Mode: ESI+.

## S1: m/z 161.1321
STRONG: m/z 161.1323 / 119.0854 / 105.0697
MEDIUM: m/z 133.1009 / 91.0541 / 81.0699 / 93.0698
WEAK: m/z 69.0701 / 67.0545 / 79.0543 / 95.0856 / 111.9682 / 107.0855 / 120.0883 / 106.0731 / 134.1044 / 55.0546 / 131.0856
Ion formula C12H17+; adduct and structure open. Retention 5.7 min.
Peak assignments: 67.0545: C5H7+ (loss of C7H10); 69.0701: C5H9+ (loss of C7H8); 79.0543: C6H7+ (loss of C6H10); 81.0699: C6H9+ (loss of C6H8); 91.0541: C7H7+ (loss of C5H10); 93.0698: C7H9+ (loss of C5H8); 95.0856: C7H11+ (loss of C5H6); 105.0697: C8H9+ (loss of C4H8); 107.0855: C8H11+ (loss of C4H6); 119.0854: C9H11+ (loss of C3H6); 133.1009: C10H13+ (loss of C2H4); 161.1323: precursor

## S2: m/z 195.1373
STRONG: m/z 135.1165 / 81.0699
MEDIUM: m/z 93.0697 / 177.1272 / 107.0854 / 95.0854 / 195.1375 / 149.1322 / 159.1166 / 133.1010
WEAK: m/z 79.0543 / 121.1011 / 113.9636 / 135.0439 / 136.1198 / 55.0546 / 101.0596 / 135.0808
Ion formula C12H19O2+; adduct and structure open. Likely class: Lactones. Retention 5.7 min.
Peak assignments: 55.0546: C4H7+ (loss of C8H12O2); 79.0543: C6H7+ (loss of C6H12O2); 81.0699: C6H9+ (loss of C6H10O2); 93.0697: C7H9+ (loss of C5H10O2); 95.0854: C7H11+ (loss of C5H8O2); 101.0596: C5H9O2+ (loss of C7H10); 107.0854: C8H11+ (loss of C4H8O2); 121.1011: C9H13+ (loss of C3H6O2); 133.1010: C10H13+ (loss of C2H6O2); 135.0808: C9H11O+ (loss of C3H8O); 135.1165: C10H15+ (loss of C2H4O2); 149.1322: C11H17+ (loss of CH2O2); 159.1166: C12H15+ (loss of 2 H2O); 177.1272: C12H17O+ (loss of H2O); 195.1375: precursor

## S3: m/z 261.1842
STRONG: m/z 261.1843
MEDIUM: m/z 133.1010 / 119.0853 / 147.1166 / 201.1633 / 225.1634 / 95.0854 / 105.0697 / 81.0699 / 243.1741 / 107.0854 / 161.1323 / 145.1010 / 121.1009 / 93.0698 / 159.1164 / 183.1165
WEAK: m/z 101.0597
Ion formula C17H25O2+; adduct and structure open. Retention 5.7 min.
Peak assignments: 81.0699: C6H9+ (loss of C11H16O2); 93.0698: C7H9+ (loss of C10H16O2); 95.0854: C7H11+ (loss of C10H14O2); 101.0597: C5H9O2+ (loss of C12H16); 105.0697: C8H9+ (loss of C9H16O2); 107.0854: C8H11+ (loss of C9H14O2); 119.0853: C9H11+ (loss of C8H14O2); 121.1009: C9H13+ (loss of C8H12O2); 133.1010: C10H13+ (loss of C7H12O2); 145.1010: C11H13+ (loss of C6H12O2); 147.1166: C11H15+ (loss of C6H10O2); 159.1164: C12H15+ (loss of C5H10O2); 161.1323: C12H17+ (loss of C5H8O2); 183.1165: C14H15+ (loss of C3H10O2); 201.1633: C15H21+ (loss of C2H4O2); 225.1634: C17H21+ (loss of 2 H2O); 243.1741: C17H23O+ (loss of H2O); 261.1843: precursor

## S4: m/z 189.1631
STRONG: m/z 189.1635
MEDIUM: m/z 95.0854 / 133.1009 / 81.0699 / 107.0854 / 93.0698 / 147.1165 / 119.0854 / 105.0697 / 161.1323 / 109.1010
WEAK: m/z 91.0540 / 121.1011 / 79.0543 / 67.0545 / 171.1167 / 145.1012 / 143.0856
Ion formula C14H21+; adduct and structure open. Retention 5.8 min.
Peak assignments: 67.0545: C5H7+ (loss of C9H14); 79.0543: C6H7+ (loss of C8H14); 81.0699: C6H9+ (loss of C8H12); 91.0540: C7H7+ (loss of C7H14); 93.0698: C7H9+ (loss of C7H12); 95.0854: C7H11+ (loss of C7H10); 105.0697: C8H9+ (loss of C6H12); 107.0854: C8H11+ (loss of C6H10); 109.1010: C8H13+ (loss of C6H8); 119.0854: C9H11+ (loss of C5H10); 121.1011: C9H13+ (loss of C5H8); 133.1009: C10H13+ (loss of C4H8); 145.1012: C11H13+ (loss of C3H8); 147.1165: C11H15+ (loss of C3H6); 161.1323: C12H17+ (loss of C2H4); 189.1635: precursor

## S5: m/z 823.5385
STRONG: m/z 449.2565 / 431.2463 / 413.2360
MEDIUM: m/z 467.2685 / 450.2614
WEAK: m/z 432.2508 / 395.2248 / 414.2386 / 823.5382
Not annotated. Retention 5.8 min.

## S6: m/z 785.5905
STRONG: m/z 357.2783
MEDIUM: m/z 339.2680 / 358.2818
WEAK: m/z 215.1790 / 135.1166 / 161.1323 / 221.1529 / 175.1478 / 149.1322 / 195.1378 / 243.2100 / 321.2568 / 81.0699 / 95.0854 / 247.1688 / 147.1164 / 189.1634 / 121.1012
Ion formula C48H81O8+; adduct and structure open. Likely class: Steroids and steroid derivatives. Retention 5.8 min.
Peak assignments: 81.0699: C6H9+; 135.1166: C10H15+; 149.1322: C11H17+; 161.1323: C12H17+; 175.1478: C13H19+; 195.1378: C12H19O2+; 215.1790: C16H23+; 221.1529: C14H21O2+; 243.2100: C18H27+; 321.2568: C24H33+; 339.2680: C24H35O+; 357.2783: C24H37O2+
Possible structures for C24H40O4 [2M+H]+ (probability): Deoxycholic acid, CC(CCC(=O)O)C1CCC2C3CCC4CC(O)CCC4(C)C3CC(O)C12C, p=30%; ChenoDeoxyCholic acid, CC(CCC(=O)O)C1CCC2C3C(O)CC4CC(O)CCC4(C)C3CCC12C, p=14%; Hyodeoxycholic acid, CC(CCC(=O)O)C1CCC2C3CC(O)C4CC(O)CCC4(C)C3CCC12C, p=7%; 1beta,3alpha-Dihydroxy-5beta-cholan-24-oic Acid, CC(CCC(=O)O)C1CCC2C3CCC4CC(O)CC(O)C4(C)C3CCC12C, p=4%; CC(CCC(=O)O)C1CCC2C3CCC4CC(O)CCC4(C)C3C(O)CC12C, p=4%; other, p=41%

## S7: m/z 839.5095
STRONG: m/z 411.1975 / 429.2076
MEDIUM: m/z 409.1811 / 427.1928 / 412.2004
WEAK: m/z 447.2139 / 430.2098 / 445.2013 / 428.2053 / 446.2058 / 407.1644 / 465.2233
Unknown. Retention 5.8 min.

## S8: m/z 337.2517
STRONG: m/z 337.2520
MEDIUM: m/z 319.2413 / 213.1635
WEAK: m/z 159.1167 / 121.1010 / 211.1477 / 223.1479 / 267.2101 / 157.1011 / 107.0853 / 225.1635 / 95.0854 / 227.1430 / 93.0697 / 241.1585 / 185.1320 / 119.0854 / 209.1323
Ion formula C24H33O+; adduct and structure open. Retention 5.8 min.
Peak assignments: 93.0697: C7H9+; 95.0854: C7H11+; 107.0853: C8H11+; 119.0854: C9H11+; 121.1010: C9H13+; 157.1011: C12H13+ (loss of C12H20O); 159.1167: C12H15+ (loss of C12H18O); 185.1320: C14H17+ (loss of C10H16O); 209.1323: C16H17+ (loss of C8H16O); 211.1477: C16H19+ (loss of C8H14O); 213.1635: C16H21+ (loss of C8H12O); 223.1479: C17H19+ (loss of C7H14O); 225.1635: C17H21+ (loss of C7H12O); 227.1430: C16H19O+ (loss of C8H14); 241.1585: C17H21O+ (loss of C7H12); 267.2101: C20H27+ (loss of C4H6O); 319.2413: C24H31+ (loss of H2O); 337.2520: precursor

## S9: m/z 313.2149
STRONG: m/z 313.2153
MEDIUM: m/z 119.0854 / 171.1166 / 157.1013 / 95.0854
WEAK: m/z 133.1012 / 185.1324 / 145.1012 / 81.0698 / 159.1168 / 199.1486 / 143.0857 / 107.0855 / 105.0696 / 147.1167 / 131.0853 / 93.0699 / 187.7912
Ion formula C21H29O2+; adduct and structure open. Retention 5.8 min.
Peak assignments: 81.0698: C6H9+; 93.0699: C7H9+; 95.0854: C7H11+; 105.0696: C8H9+; 107.0855: C8H11+; 119.0854: C9H11+ (loss of C12H18O2); 131.0853: C10H11+ (loss of C11H18O2); 133.1012: C10H13+ (loss of C11H16O2); 143.0857: C11H11+ (loss of C10H18O2); 145.1012: C11H13+ (loss of C10H16O2); 147.1167: C11H15+ (loss of C10H14O2); 157.1013: C12H13+ (loss of C9H16O2); 159.1168: C12H15+ (loss of C9H14O2); 171.1166: C13H15+ (loss of C8H14O2); 185.1324: C14H17+ (loss of C7H12O2); 199.1486: C15H19+ (loss of C6H10O2); 313.2153: precursor

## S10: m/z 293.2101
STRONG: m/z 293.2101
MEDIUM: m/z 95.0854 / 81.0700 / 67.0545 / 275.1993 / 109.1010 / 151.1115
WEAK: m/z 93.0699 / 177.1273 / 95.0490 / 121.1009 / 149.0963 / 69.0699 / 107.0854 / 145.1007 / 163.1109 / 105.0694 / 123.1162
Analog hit: FA 18:2;O | [M+H-H2O]+ | delta +13.9793 | +O -H2. (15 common, 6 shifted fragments) That gives C18H29O3+. Likely change: CH2 oxidized to a carbonyl. Treat the relationship as a lead only. Retention 5.9 min.
Peak assignments: 67.0545: C5H7+; 69.0699: C5H9+; 81.0700: C6H9+; 93.0699: C7H9+; 95.0490: C6H7O+ (loss of C12H22O2); 95.0854: C7H11+ (loss of C11H18O3); 105.0694: C8H9+ (loss of C10H20O3); 107.0854: C8H11+ (loss of C10H18O3); 109.1010: C8H13+ (loss of C10H16O3); 121.1009: C9H13+ (loss of C9H16O3); 123.1162: C9H15+ (loss of C9H14O3); 145.1007: C11H13+ (loss of C7H16O3); 149.0963: C10H13O+ (loss of C8H16O2); 151.1115: C10H15O+ (loss of C8H14O2); 163.1109: C11H15O+ (loss of C7H14O2); 177.1273: C12H17O+ (loss of C6H12O2); 275.1993: C18H27O2+ (loss of H2O); 293.2101: precursor

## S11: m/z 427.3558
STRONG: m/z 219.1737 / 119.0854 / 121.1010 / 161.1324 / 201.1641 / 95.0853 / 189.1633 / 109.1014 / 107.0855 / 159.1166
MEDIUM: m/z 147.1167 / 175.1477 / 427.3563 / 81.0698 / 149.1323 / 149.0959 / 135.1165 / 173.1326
Ion formula C29H47O2+; adduct and structure open. Likely class: Prenol lipids. Retention 5.9 min.
Peak assignments: 81.0698: C6H9+; 95.0853: C7H11+; 107.0855: C8H11+; 109.1014: C8H13+; 119.0854: C9H11+; 121.1010: C9H13+; 135.1165: C10H15+; 147.1167: C11H15+; 149.0959: C10H13O+; 149.1323: C11H17+; 159.1166: C12H15+; 161.1324: C12H17+; 173.1326: C13H17+; 175.1477: C13H19+; 189.1633: C14H21+; 201.1641: C15H21+; 219.1737: C15H23O+; 427.3563: precursor

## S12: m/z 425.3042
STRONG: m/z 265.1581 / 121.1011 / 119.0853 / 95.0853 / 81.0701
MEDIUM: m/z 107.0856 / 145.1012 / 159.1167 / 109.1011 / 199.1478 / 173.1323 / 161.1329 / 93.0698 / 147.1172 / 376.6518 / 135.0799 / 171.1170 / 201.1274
Ion formula C28H41O3+; adduct and structure open. Retention 5.9 min.
Peak assignments: 81.0701: C6H9+; 93.0698: C7H9+; 95.0853: C7H11+; 107.0856: C8H11+; 109.1011: C8H13+; 119.0853: C9H11+; 121.1011: C9H13+; 135.0799: C9H11O+; 145.1012: C11H13+; 147.1172: C11H15+; 159.1167: C12H15+; 161.1329: C12H17+; 171.1170: C13H15+; 173.1323: C13H17+; 199.1478: C15H19+; 201.1274: C14H17O+; 265.1581: C19H21O+ (loss of C9H20O2)
Possible structures for C28H40O3 [M+H]+ (probability): CC=CC1OC(CC=CC=C(C)CC(C)C=C(C)C=CC2CC=CC(=O)O2)CCC1C, p=9%; 9(11)-Dehydroaxinysterol, C=C(C)C(C)C=CC(C)C1CCC2C34C=CC5(CC(O)CCC5(C)C3=CCC12C)OO4, p=7%; C=C1C(=CC=C2CCCC3(C)C2CCC3C(C)C=CC=CC=CCO)CC(O)CC1O, p=3%; other, p=81%

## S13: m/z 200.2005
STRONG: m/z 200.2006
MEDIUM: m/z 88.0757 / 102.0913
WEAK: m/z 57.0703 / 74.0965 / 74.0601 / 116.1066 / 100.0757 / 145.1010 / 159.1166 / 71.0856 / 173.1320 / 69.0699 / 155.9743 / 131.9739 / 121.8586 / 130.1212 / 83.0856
Likely formula C12H25NO ([M+H]+, ion C12H26NO+). Likely class: Fatty Acyls. Retention 6.0 min.
Peak assignments: 57.0703: C4H9+ (loss of C8H17NO); 69.0699: C5H9+ (loss of C7H17NO); 71.0856: C5H11+ (loss of C7H15NO); 74.0601: C3H8NO+ (loss of C9H18); 74.0965: C4H12N+ (loss of C8H14O); 83.0856: C6H11+ (loss of C6H15NO); 88.0757: C4H10NO+ (loss of C8H16); 100.0757: C5H10NO+ (loss of C7H16); 102.0913: C5H12NO+ (loss of C7H14); 116.1066: C6H14NO+ (loss of C6H12); 200.2006: precursor
Possible structures for C12H25NO [M+H]+ (probability): Dodecanamide, CCCCCCCCCCCC(N)=O, p=38%; N,N-Dimethyldecanamide, CCCCCCCCCC(=O)N(C)C, p=6%; other, p=56%

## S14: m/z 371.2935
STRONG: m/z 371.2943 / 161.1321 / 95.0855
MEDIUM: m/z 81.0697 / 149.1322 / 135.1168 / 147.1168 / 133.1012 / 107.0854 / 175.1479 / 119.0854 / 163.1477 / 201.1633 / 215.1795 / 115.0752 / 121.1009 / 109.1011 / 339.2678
Ion formula C25H39O2+; adduct and structure open. Likely class: Steroids and steroid derivatives. Retention 6.0 min.
Peak assignments: 81.0697: C6H9+; 95.0855: C7H11+; 107.0854: C8H11+; 109.1011: C8H13+; 115.0752: C6H11O2+; 119.0854: C9H11+; 121.1009: C9H13+; 133.1012: C10H13+; 135.1168: C10H15+; 147.1168: C11H15+; 149.1322: C11H17+; 161.1321: C12H17+; 163.1477: C12H19+; 175.1479: C13H19+ (loss of C12H20O2); 201.1633: C15H21+ (loss of C10H18O2); 215.1795: C16H23+ (loss of C9H16O2); 339.2678: C24H35O+ (loss of CH4O); 371.2943: precursor

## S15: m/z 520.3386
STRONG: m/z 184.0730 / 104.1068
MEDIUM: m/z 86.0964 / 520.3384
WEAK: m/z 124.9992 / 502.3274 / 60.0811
Level 3: LPC 18:2 | C26H50NO7P | [M+H]+. The chain is known only by its carbons and double bonds. Retention 6.1 min.
Peak assignments: 60.0811: C3H10N+; 86.0964: C5H12N+; 104.1068: C5H14NO+; 124.9992: C2H6O4P+; 184.0730: C5H15NO4P+; 502.3274: C26H49NO6P+ (loss of H2O); 520.3384: precursor

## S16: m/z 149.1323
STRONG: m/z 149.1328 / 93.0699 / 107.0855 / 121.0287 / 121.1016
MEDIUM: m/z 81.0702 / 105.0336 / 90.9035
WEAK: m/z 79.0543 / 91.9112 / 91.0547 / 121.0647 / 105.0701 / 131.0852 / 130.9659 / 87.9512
Ion formula C11H17+; adduct and structure open. Retention 6.1 min.
Peak assignments: 79.0543: C6H7+ (loss of C5H10); 81.0702: C6H9+ (loss of C5H8); 91.0547: C7H7+ (loss of C4H10); 93.0699: C7H9+ (loss of C4H8); 105.0701: C8H9+ (loss of C3H8); 107.0855: C8H11+ (loss of C3H6); 121.1016: C9H13+ (loss of C2H4); 149.1328: precursor

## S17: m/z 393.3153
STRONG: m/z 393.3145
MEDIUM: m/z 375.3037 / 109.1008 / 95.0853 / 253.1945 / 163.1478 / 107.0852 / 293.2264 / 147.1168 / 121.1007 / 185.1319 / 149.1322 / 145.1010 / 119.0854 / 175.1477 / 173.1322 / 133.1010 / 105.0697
Ion formula C28H41O+; adduct and structure open. Retention 6.1 min.
Peak assignments: 95.0853: C7H11+; 105.0697: C8H9+; 107.0852: C8H11+; 109.1008: C8H13+; 119.0854: C9H11+; 121.1007: C9H13+; 133.1010: C10H13+; 145.1010: C11H13+; 147.1168: C11H15+; 149.1322: C11H17+; 163.1478: C12H19+; 173.1322: C13H17+; 175.1477: C13H19+; 185.1319: C14H17+; 253.1945: C19H25+ (loss of C9H16O); 293.2264: C22H29+ (loss of C6H12O); 375.3037: C28H39+ (loss of H2O); 393.3145: precursor

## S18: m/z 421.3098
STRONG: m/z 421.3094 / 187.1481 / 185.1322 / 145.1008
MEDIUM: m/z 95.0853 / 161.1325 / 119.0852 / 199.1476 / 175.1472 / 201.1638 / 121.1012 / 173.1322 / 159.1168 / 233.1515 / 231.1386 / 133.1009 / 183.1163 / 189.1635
Ion formula C29H41O2+; adduct and structure open. Retention 6.1 min.
Peak assignments: 95.0853: C7H11+; 119.0852: C9H11+; 121.1012: C9H13+; 133.1009: C10H13+; 145.1008: C11H13+; 159.1168: C12H15+; 161.1325: C12H17+; 173.1322: C13H17+; 175.1472: C13H19+; 183.1163: C14H15+; 185.1322: C14H17+; 187.1481: C14H19+; 189.1635: C14H21+; 199.1476: C15H19+; 201.1638: C15H21+; 231.1386: C15H19O2+ (loss of C14H22); 421.3094: precursor

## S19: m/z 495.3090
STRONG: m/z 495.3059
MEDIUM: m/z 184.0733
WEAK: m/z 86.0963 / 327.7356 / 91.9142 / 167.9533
Unknown. Retention 6.1 min.

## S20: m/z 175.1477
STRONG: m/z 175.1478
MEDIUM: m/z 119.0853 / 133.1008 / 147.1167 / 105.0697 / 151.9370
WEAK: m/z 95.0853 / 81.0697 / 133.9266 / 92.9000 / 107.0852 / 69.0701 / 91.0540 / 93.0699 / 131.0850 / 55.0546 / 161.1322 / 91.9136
Ion formula C13H19+; adduct and structure open. Retention 6.2 min.
Peak assignments: 55.0546: C4H7+ (loss of C9H12); 69.0701: C5H9+ (loss of C8H10); 81.0697: C6H9+ (loss of C7H10); 91.0540: C7H7+ (loss of C6H12); 93.0699: C7H9+ (loss of C6H10); 95.0853: C7H11+ (loss of C6H8); 105.0697: C8H9+ (loss of C5H10); 107.0852: C8H11+ (loss of C5H8); 119.0853: C9H11+ (loss of C4H8); 131.0850: C10H11+ (loss of C3H8); 133.1008: C10H13+ (loss of C3H6); 147.1167: C11H15+ (loss of C2H4); 161.1322: C12H17+ (loss of CH2); 175.1478: precursor

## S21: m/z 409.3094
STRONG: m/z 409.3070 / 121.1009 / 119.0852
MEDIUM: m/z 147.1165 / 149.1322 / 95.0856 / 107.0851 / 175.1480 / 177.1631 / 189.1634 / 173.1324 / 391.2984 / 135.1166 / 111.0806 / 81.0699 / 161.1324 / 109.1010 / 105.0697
Unknown. Retention 6.2 min.

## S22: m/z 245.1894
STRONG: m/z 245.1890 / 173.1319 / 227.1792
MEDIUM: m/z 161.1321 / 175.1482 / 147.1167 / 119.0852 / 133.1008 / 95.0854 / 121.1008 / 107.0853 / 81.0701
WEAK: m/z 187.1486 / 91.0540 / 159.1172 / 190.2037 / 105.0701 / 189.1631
Ion formula C17H25O+; adduct and structure open. Retention 6.2 min.
Peak assignments: 81.0701: C6H9+ (loss of C11H16O); 91.0540: C7H7+ (loss of C10H18O); 95.0854: C7H11+ (loss of C10H14O); 105.0701: C8H9+ (loss of C9H16O); 107.0853: C8H11+ (loss of C9H14O); 119.0852: C9H11+ (loss of C8H14O); 121.1008: C9H13+ (loss of C8H12O); 133.1008: C10H13+ (loss of C7H12O); 147.1167: C11H15+ (loss of C6H10O); 159.1172: C12H15+ (loss of C5H10O); 161.1321: C12H17+ (loss of C5H8O); 173.1319: C13H17+ (loss of C4H8O); 175.1482: C13H19+ (loss of C4H6O); 187.1486: C14H19+ (loss of C3H6O); 189.1631: C14H21+ (loss of C3H4O); 227.1792: C17H23+ (loss of H2O); 245.1890: precursor

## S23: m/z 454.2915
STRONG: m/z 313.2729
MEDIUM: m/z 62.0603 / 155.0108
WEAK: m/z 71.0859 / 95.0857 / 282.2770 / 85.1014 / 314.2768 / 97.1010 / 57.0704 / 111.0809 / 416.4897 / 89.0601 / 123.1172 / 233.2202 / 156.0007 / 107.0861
Level 3: LPE 16:0 | C21H44NO7P | [M+H]+. Branching and the place of the chain on the backbone are not determined. Retention 6.2 min.
Peak assignments: 57.0704: C4H9+; 62.0603: C2H8NO+; 71.0859: C5H11+; 85.1014: C6H13+; 95.0857: C7H11+; 97.1010: C7H13+; 155.0108: C3H8O5P+; 313.2729: C19H37O3+ (loss of C2H8NO4P)

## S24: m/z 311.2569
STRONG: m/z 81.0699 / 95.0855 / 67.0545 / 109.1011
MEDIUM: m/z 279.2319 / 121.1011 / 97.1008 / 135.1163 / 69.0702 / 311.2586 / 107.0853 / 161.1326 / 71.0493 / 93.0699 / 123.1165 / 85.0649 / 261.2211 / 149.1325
Ion formula C19H35O3+; adduct and structure open. Likely class: Fatty Acyls. Retention 6.2 min.
Peak assignments: 67.0545: C5H7+; 69.0702: C5H9+; 71.0493: C4H7O+; 81.0699: C6H9+; 85.0649: C5H9O+; 93.0699: C7H9+; 95.0855: C7H11+; 97.1008: C7H13+; 107.0853: C8H11+; 109.1011: C8H13+; 121.1011: C9H13+ (loss of C10H22O3); 123.1165: C9H15+ (loss of C10H20O3); 135.1163: C10H15+ (loss of C9H20O3); 149.1325: C11H17+ (loss of C8H18O3); 161.1326: C12H17+ (loss of C7H18O3); 261.2211: C18H29O+ (loss of CH6O2); 279.2319: C18H31O2+ (loss of CH4O); 311.2586: precursor

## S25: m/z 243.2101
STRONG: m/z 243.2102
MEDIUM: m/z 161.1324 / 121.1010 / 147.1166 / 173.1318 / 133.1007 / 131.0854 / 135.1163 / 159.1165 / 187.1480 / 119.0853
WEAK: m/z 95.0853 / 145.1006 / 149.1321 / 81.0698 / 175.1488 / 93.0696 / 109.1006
Ion formula C18H27+; adduct and structure open. Retention 6.2 min.
Peak assignments: 81.0698: C6H9+ (loss of C12H18); 93.0696: C7H9+ (loss of C11H18); 95.0853: C7H11+ (loss of C11H16); 109.1006: C8H13+ (loss of C10H14); 119.0853: C9H11+ (loss of C9H16); 121.1010: C9H13+ (loss of C9H14); 131.0854: C10H11+ (loss of C8H16); 133.1007: C10H13+ (loss of C8H14); 135.1163: C10H15+ (loss of C8H12); 145.1006: C11H13+ (loss of C7H14); 147.1166: C11H15+ (loss of C7H12); 149.1321: C11H17+ (loss of C7H10); 159.1165: C12H15+ (loss of C6H12); 161.1324: C12H17+ (loss of C6H10); 173.1318: C13H17+ (loss of C5H10); 175.1488: C13H19+ (loss of C5H8); 187.1480: C14H19+ (loss of C4H8); 243.2102: precursor

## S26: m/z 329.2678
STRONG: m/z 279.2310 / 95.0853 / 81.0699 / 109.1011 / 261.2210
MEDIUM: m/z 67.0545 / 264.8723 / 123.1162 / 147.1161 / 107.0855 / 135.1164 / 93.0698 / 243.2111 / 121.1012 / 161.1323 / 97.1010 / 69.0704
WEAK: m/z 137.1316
Likely formula C19H36O4 ([M+H]+, ion C19H37O4+). Retention 6.3 min.
Peak assignments: 67.0545: C5H7+; 69.0704: C5H9+; 81.0699: C6H9+; 93.0698: C7H9+; 95.0853: C7H11+; 97.1010: C7H13+; 107.0855: C8H11+; 109.1011: C8H13+; 121.1012: C9H13+; 123.1162: C9H15+; 135.1164: C10H15+ (loss of C9H22O4); 137.1316: C10H17+ (loss of C9H20O4); 147.1161: C11H15+ (loss of C8H22O4); 161.1323: C12H17+ (loss of C7H20O4); 243.2111: C18H27+ (loss of CH10O4); 261.2210: C18H29O+ (loss of CH8O3); 279.2310: C18H31O2+ (loss of CH6O2)

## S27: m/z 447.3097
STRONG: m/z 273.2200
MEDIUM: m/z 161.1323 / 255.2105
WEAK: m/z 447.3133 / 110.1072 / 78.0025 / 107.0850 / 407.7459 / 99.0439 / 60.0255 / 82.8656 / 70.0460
Likely formula C27H42O5 ([M+H]+, ion C27H43O5+). Retention 6.3 min.
Peak assignments: 99.0439: C5H7O2+; 107.0850: C8H11+; 161.1323: C12H17+; 255.2105: C19H27+ (loss of C8H16O5); 273.2200: C19H29O+ (loss of C8H14O4); 447.3133: precursor
Possible structures for C27H42O5 [M+H]+ (probability): CC1COC2(OC3CC4C5CCC6CC(O)CCC6(C)C5CCC4(C)C3C2C)C(O)C1=O, p=30%; CC1C2C(CC3C4CCC5CC(O)CCC5(C)C4CCC32C)OC12CCC(C(=O)O)CO2 (in silico), p=4%; other, p=66%

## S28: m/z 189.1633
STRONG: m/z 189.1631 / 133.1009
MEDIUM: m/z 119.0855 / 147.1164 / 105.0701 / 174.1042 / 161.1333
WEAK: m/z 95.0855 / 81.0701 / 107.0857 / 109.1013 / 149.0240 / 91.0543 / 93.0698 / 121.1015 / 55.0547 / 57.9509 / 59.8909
Ion formula C14H21+; adduct and structure open. Retention 6.4 min.
Peak assignments: 55.0547: C4H7+ (loss of C10H14); 81.0701: C6H9+ (loss of C8H12); 91.0543: C7H7+ (loss of C7H14); 93.0698: C7H9+ (loss of C7H12); 95.0855: C7H11+ (loss of C7H10); 105.0701: C8H9+ (loss of C6H12); 107.0857: C8H11+ (loss of C6H10); 109.1013: C8H13+ (loss of C6H8); 119.0855: C9H11+ (loss of C5H10); 121.1015: C9H13+ (loss of C5H8); 133.1009: C10H13+ (loss of C4H8); 147.1164: C11H15+ (loss of C3H6); 189.1631: precursor
Possible structures for C14H22O [M+H-H2O]+ (probability): C=C(C)C1CCC2(C)CCC(O)C=C2C1, p=9%; CC1=CC2(C=CC(C)O2)C(C(C)C)CC1, p=3%; 7,7-dimethyl-6-methylidenetricyclo[6.2.1.01,5]undecan-3-ol, C=C1C2CC(O)CC23CCC(C3)C1(C)C, p=3%; other, p=85%

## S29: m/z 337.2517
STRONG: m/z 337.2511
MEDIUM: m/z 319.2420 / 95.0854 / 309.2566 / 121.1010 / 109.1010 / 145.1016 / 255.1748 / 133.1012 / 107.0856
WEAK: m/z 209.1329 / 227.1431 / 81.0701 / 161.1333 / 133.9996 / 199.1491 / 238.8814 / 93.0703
Ion formula probably C24H33O+. Retention 6.4 min.
Peak assignments: 81.0701: C6H9+; 93.0703: C7H9+; 95.0854: C7H11+; 107.0856: C8H11+; 109.1010: C8H13+; 121.1010: C9H13+; 133.1012: C10H13+; 145.1016: C11H13+ (loss of C13H20O); 209.1329: C16H17+ (loss of C8H16O); 227.1431: C16H19O+ (loss of C8H14); 255.1748: C18H23O+ (loss of C6H10); 309.2566: C23H33+ (loss of CO); 319.2420: C24H31+ (loss of H2O); 337.2511: precursor

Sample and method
Species: Mus musculus
Acquired on: Q Exactive
This injection: method: C18 reverse phase, positive mode, Q Exactive; latitude and longitude as deposited: 42.06 N, 87.67 W; extract: methanol-water (1:1); treatment: MV; material: stool; sleep: sleep deprivation; time: pre sleep deprivation; strain: C57BL/6N
Project: ONR Primary - Stool
